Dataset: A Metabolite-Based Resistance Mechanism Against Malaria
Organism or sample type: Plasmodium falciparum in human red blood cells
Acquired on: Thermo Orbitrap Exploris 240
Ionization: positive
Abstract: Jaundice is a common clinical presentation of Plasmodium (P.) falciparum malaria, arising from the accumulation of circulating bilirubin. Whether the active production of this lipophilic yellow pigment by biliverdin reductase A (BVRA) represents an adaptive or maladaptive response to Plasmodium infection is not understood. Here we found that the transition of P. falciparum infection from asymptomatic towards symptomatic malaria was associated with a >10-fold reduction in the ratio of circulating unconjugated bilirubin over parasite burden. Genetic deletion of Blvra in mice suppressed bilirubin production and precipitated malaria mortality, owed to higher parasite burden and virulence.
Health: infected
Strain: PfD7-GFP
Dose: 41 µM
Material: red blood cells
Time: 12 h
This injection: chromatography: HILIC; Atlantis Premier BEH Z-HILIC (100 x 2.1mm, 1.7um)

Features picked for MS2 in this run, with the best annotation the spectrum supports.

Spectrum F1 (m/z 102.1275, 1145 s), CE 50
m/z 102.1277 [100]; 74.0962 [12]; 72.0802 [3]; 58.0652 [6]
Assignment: Ion C6H16N+, likely [M+H]+ of C6H15N; structure open.
Fragment ions: 102.1277 precursor; 74.0962 C4H12N+ (C2H4 lost); 72.0802 C4H10N+ (C2H6 lost); 58.0652 C3H8N+ (C3H8 lost)
Possible structures for C6H15N [M+H]+ (probability): Triethylamine, CCN(CC)CC: 0.50; not listed: 0.50

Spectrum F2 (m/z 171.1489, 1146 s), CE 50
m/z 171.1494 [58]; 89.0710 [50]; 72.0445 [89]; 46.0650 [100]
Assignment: [M+H]+ of C9H18N2O: 3-Cyclohexyl-1,1-dimethylurea, CN(C)C(=O)NC1CCCCC1.
Fragment ions: 171.1494 precursor; 89.0710 C3H9N2O+ (C6H10 lost); 72.0445 C3H6NO+ (C6H13N lost); 46.0650 C2H8N+
Possible structures for C9H18N2O [M+H]+ (probability): 3-Cyclohexyl-1,1-dimethylurea, CN(C)C(=O)NC1CCCCC1: 0.90; not listed: 0.10

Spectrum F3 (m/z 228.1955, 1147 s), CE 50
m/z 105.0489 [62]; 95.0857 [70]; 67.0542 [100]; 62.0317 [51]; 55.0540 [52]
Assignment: Composition C13H26NO2+; not identified further.
Fragment ions: 95.0857 C7H11+; 67.0542 C5H7+; 55.0540 C4H7+

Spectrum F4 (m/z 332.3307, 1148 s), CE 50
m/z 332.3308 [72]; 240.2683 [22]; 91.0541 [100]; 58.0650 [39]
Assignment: [M]+ of C23H42N: Benzyl-dimethyl-tetradecylammonium, CCCCCCCCCCCCCC[N+](C)(C)Cc1ccccc1, or an isomer much like it.
Fragment ions: 332.3308 precursor; 240.2683 C16H34N+ (C7H8 lost); 91.0541 C7H7+; 58.0650 C3H8N+
Possible structures for C23H42N [M]+ (probability): Benzyl-dimethyl-tetradecylammonium, CCCCCCCCCCCCCC[N+](C)(C)Cc1ccccc1: 0.97; not listed: 0.03

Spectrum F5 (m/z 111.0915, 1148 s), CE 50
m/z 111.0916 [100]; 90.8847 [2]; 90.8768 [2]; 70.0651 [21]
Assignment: Composition C6H11N2+; not identified further.
Fragment ions: 111.0916 precursor; 70.0651 C4H8N+ (C2H3N lost)

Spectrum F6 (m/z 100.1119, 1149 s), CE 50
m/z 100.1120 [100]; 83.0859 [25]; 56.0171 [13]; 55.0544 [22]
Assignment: Composition C6H14N+; not identified further.
Fragment ions: 100.1120 precursor; 83.0859 C6H11+ (NH3 lost); 55.0544 C4H7+ (C2H7N lost)

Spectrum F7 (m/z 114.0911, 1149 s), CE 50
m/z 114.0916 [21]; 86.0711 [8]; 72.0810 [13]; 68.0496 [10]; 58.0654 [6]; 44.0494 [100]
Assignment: Composition C6H12NO+; not identified further.
Fragment ions: 114.0916 precursor; 72.0810 C4H10N+ (C2H2O lost); 68.0496 C4H6N+ (C2H6O lost); 58.0654 C3H8N+ (C3H4O lost); 44.0494 C2H6N+ (C4H6O lost)

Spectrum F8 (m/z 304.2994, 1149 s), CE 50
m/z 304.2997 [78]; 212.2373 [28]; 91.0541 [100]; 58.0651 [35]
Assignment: Composition C21H38N+; not identified further.
Fragment ions: 304.2997 precursor; 212.2373 C14H30N+ (C7H8 lost); 91.0541 C7H7+; 58.0651 C3H8N+

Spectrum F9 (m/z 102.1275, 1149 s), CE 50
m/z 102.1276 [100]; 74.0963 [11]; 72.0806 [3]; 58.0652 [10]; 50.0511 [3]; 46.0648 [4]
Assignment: Composition C6H16N+; not identified further.
Fragment ions: 102.1276 precursor; 74.0963 C4H12N+ (C2H4 lost); 72.0806 C4H10N+ (C2H6 lost); 58.0652 C3H8N+ (C3H8 lost); 46.0648 C2H8N+ (C4H8 lost)

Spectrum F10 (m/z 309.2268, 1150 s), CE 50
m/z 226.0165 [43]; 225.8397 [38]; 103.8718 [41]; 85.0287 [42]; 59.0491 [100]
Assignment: Composition C15H33O6+; not identified further.
Fragment ions: 85.0287 C4H5O2+; 59.0491 C3H7O+
Possible structures for C15H32O6 [M+H]+ (probability): PPG (5), CC(O)COC(C)COC(C)COC(C)COC(C)CO: 0.42; not listed: 0.58

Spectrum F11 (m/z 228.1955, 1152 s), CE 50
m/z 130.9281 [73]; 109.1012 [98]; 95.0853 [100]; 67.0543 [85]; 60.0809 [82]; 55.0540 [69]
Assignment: Composition C13H26NO2+; not identified further.
Fragment ions: 109.1012 C8H13+; 95.0853 C7H11+; 67.0543 C5H7+; 55.0540 C4H7+

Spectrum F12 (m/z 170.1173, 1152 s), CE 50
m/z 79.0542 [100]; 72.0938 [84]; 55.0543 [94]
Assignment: Composition C9H16NO2+; not identified further.
Fragment ions: 79.0542 C6H7+ (C3H9NO2 lost); 55.0543 C4H7+

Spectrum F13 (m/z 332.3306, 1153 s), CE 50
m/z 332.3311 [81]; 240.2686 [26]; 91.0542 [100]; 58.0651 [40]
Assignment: Composition C23H42N+; not identified further. Likely class: Benzene and substituted derivatives.
Fragment ions: 332.3311 precursor; 240.2686 C16H34N+ (C7H8 lost); 91.0542 C7H7+; 58.0651 C3H8N+

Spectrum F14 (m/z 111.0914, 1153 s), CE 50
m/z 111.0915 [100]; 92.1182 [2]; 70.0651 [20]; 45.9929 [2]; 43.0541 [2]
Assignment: Composition C6H11N2+; not identified further.
Fragment ions: 111.0915 precursor; 70.0651 C4H8N+ (C2H3N lost); 43.0541 C3H7+ (C3H4N2 lost)

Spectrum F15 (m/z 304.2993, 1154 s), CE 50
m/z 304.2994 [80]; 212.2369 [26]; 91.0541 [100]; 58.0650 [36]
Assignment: [M]+ of C21H38N: Benzododecinium, CCCCCCCCCCCC[N+](C)(C)Cc1ccccc1, or an isomer much like it.
Fragment ions: 304.2994 precursor; 212.2369 C14H30N+ (C7H8 lost); 91.0541 C7H7+; 58.0650 C3H8N+
Possible structures for C21H38N [M]+ (probability): Benzododecinium, CCCCCCCCCCCC[N+](C)(C)Cc1ccccc1: 0.97; not listed: 0.03

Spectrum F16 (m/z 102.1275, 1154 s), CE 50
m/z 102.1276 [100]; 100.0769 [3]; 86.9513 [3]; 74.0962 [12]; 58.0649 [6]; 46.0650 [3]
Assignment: Composition C6H16N+; not identified further.
Fragment ions: 102.1276 precursor; 74.0962 C4H12N+ (C2H4 lost); 58.0649 C3H8N+ (C3H8 lost); 46.0650 C2H8N+ (C4H8 lost)

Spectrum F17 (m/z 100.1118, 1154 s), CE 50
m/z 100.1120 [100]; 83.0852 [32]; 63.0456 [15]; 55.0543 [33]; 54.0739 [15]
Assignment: Composition C6H14N+; not identified further.
Fragment ions: 100.1120 precursor; 83.0852 C6H11+ (NH3 lost); 55.0543 C4H7+ (C2H7N lost)

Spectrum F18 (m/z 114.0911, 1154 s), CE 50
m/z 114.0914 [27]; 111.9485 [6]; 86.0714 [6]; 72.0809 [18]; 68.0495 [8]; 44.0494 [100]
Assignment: Composition C6H12NO+; not identified further.
Fragment ions: 114.0914 precursor; 72.0809 C4H10N+ (C2H2O lost); 68.0495 C4H6N+ (C2H6O lost); 44.0494 C2H6N+ (C4H6O lost)
